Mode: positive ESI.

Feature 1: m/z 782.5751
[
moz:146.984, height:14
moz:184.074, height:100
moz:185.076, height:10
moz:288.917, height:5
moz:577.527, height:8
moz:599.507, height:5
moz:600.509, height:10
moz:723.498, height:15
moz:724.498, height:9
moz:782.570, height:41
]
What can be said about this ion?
C44H81NO8P+; most likely C44H80NO8P as [M+H]+. No structure assigned. Likely class: Glycerophospholipids. (p = 0.93). Observed at 507 s.

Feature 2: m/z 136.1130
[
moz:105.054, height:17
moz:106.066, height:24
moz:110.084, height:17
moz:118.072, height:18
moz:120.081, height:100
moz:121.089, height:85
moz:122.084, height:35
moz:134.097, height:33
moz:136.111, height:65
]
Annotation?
Ion formula C9H14N+; adduct and structure open. (p = 0.92). Observed at 511 s.

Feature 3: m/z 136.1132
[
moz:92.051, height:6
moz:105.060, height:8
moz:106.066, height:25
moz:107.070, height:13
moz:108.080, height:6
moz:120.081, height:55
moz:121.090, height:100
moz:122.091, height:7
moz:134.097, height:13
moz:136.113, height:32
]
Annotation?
Ion formula C9H14N+; adduct and structure open. Likely class: Pyridines and derivatives. (p = 1.00). Observed at 676 s.

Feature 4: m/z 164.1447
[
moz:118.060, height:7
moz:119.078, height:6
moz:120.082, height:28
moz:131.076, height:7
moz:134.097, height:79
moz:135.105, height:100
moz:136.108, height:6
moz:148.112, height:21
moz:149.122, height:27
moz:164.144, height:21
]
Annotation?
C11H18N+; most likely C11H17N as [M+H]+. No structure assigned. Likely class: Pyridines and derivatives. (p = 0.99). Observed at 690 s.

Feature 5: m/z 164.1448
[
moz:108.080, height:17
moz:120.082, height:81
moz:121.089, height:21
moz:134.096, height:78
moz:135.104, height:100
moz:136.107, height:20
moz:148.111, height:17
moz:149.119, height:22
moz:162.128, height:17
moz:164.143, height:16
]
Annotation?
C11H18N+; most likely C11H17N as [M+H]+. No structure assigned. Likely class: Pyridines and derivatives. (p = 0.96). Observed at 723 s.

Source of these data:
Species: Homo sapiens
Mass spectrometer: maXis
Material: sputum
Extract: ethyl acetate then methanol
Clinical group: cystic fibrosis
Method: maXis qTOF, positive mode
Data set: 4y longitudinal
Keywords: cystic fibrosis, sputum
